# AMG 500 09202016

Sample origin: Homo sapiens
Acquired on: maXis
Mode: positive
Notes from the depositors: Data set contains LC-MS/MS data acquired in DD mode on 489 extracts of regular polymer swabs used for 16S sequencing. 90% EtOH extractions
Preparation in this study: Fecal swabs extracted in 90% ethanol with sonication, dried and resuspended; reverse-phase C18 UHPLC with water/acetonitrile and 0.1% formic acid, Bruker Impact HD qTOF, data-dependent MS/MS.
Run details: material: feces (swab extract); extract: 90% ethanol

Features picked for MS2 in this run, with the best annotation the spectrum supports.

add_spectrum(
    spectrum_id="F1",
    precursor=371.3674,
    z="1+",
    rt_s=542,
    msms=[(81.0700, 38, "C6H9+"), (95.0857, 46, "C7H11+"), (97.1023, 17), (109.1010, 53, "C8H13+"), (121.1002, 27, "C9H13+"), (123.1168, 44, "C9H15+"), (135.1172, 32, "C10H15+"), (137.1325, 49, "C10H17+"), (149.1313, 43, "C11H17+"), (151.1468, 23), (163.1471, 26, "C12H19+"), (177.1669, 18), (179.1793, 21, "C13H23+"), (191.1794, 17, "C14H23+"), (205.1937, 24, "C15H25+"), (207.2100, 20, "C15H27+"), (217.1950, 24, "C16H25+"), (221.2270, 17, "C16H29+"), (245.2246, 18), (261.2584, 18), (275.2722, 17, "C20H35+ (C7H12 lost)"), (371.3672, 100, "precursor")]
)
The ion is C27H47+. Likely class: Steroids and steroid derivatives. Confidence 1.00.

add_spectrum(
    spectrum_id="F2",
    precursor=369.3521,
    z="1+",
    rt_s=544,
    msms=[(81.0706, 8, "C6H9+"), (83.0857, 9, "C6H11+"), (93.0698, 8, "C7H9+"), (95.0853, 9, "C7H11+"), (97.0995, 11), (105.0694, 20, "C8H9+"), (107.0835, 7), (109.1017, 9, "C8H13+"), (119.0848, 12, "C9H11+"), (123.1162, 9, "C9H15+"), (135.1167, 26, "C10H15+"), (137.1310, 7), (145.1010, 7, "C11H13+"), (147.1177, 30), (149.1331, 19, "C11H17+"), (161.1325, 39, "C12H17+"), (193.1955, 6, "C14H25+"), (203.1834, 8), (243.2108, 8, "C18H27+"), (245.2280, 8), (247.2453, 10), (369.3520, 100, "precursor")]
)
The ion is C27H45+. Confidence 1.00.

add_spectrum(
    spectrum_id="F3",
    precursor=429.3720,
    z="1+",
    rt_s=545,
    msms=[(136.0874, 5), (137.0956, 5, "C9H13O+"), (149.0959, 7, "C10H13O+"), (163.1122, 15, "C11H15O+"), (164.0825, 13, "C10H12O2+•"), (165.0909, 98, "C10H13O2+"), (166.0939, 9), (177.0903, 7, "C11H13O2+"), (191.1060, 8, "C12H15O2+"), (205.1221, 14, "C13H17O2+"), (219.1370, 8, "C14H19O2+"), (233.1512, 4), (429.3723, 100, "precursor")]
)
The ion is C29H49O2+. Likely class: Prenol lipids. Confidence 0.96.

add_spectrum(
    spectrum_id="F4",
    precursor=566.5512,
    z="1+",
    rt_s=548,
    msms=[(266.2844, 14, "C18H36N+"), (282.2815, 4), (284.2941, 37, "C18H38NO+"), (285.2974, 5), (302.3047, 12, "C18H40NO2+"), (530.5268, 7, "C36H68NO+ (2 H2O lost)"), (548.5393, 100, "C36H70NO2+ (H2O lost)"), (549.5428, 31), (550.5483, 5), (566.5508, 41, "precursor")]
)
Likely formula C36H71NO3 ([M+H]+, ion C36H72NO3+). Likely class: Sphingolipids. Confidence 0.97.

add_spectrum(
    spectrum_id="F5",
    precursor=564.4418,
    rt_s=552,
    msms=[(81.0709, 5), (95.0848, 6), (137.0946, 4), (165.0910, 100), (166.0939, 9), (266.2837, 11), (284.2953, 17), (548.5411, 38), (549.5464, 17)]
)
No confident match or formula.

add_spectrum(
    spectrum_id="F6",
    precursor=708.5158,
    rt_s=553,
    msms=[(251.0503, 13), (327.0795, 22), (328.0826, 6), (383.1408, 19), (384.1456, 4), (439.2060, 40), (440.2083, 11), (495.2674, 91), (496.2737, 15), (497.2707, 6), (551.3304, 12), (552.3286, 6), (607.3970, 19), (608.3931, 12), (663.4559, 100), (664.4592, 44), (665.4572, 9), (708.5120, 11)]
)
Not annotated.

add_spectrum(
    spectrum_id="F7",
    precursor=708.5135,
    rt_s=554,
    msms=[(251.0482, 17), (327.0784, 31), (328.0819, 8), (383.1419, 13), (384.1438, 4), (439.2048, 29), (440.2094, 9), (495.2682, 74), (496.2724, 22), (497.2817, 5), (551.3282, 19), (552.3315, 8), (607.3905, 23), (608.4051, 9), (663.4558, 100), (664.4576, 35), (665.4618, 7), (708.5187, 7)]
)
Unassigned.

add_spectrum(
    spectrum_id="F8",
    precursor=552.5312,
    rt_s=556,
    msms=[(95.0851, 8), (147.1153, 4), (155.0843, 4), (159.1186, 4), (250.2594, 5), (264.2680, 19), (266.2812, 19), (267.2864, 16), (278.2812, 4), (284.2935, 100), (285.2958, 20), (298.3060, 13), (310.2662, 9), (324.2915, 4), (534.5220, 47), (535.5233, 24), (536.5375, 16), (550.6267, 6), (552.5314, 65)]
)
No confident match or formula.

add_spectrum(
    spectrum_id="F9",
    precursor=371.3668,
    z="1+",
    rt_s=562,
    msms=[(81.0704, 72, "C6H9+"), (93.0724, 28), (95.0854, 100, "C7H11+"), (97.0994, 25), (109.1013, 77, "C8H13+"), (111.1169, 11, "C8H15+"), (121.1009, 55, "C9H13+"), (123.1164, 55, "C9H15+"), (124.1242, 16), (125.1322, 13, "C9H17+"), (135.1150, 71), (149.1319, 49, "C11H17+"), (151.1472, 20, "C11H19+"), (161.1329, 19, "C12H17+"), (162.1421, 19), (163.1452, 46), (165.1639, 21, "C12H21+"), (177.1653, 24), (261.2634, 26), (275.2686, 11), (276.2786, 11), (371.3683, 98, "precursor")]
)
The ion is C27H47+. Likely class: Steroids and steroid derivatives. Confidence 1.00.

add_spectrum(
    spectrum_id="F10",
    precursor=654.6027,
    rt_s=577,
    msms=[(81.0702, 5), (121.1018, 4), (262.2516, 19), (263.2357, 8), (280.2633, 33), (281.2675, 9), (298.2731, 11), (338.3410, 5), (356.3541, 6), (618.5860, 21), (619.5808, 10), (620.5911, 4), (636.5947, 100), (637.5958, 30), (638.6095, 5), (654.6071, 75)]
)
Unassigned.

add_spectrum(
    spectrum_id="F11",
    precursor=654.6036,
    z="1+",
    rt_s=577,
    msms=[(95.0855, 8, "C7H11+"), (262.2526, 15, "C18H32N+"), (263.2357, 7, "C18H31O+"), (268.2692, 5), (280.2638, 38, "C18H34NO+"), (281.2671, 7), (298.2728, 18, "C18H36NO2+"), (316.2875, 5), (356.3522, 9, "C22H46NO2+"), (600.5699, 8, "C40H74NO2+ (3 H2O lost)"), (618.5834, 26), (619.5861, 9), (636.5931, 100, "C40H78NO4+ (H2O lost)"), (637.5970, 42), (638.5920, 9), (654.6053, 76, "precursor")]
)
Likely formula C40H79NO5 ([M+H]+, ion C40H80NO5+). Likely class: Sphingolipids. Confidence 0.97.

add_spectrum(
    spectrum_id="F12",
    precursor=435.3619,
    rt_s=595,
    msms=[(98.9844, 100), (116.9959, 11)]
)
Unknown.

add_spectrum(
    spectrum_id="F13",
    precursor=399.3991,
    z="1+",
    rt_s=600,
    msms=[(81.0692, 31, "C6H9+"), (95.0849, 34, "C7H11+"), (97.1025, 10), (109.1017, 32, "C8H13+"), (111.1171, 10, "C8H15+"), (121.1008, 21, "C9H13+"), (123.1178, 19), (125.1340, 10), (135.1162, 36, "C10H15+"), (137.1317, 26, "C10H17+"), (139.1465, 10), (149.1316, 39, "C11H17+"), (151.1487, 25, "C11H19+"), (163.1482, 28, "C12H19+"), (165.1627, 21, "C12H21+"), (177.1636, 16, "C13H21+"), (189.1633, 13, "C14H21+"), (191.1761, 11), (203.1762, 18), (259.2378, 15), (275.2741, 10), (399.3972, 100, "precursor")]
)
The ion is C29H51+. Likely class: Steroids and steroid derivatives. Confidence 0.92.
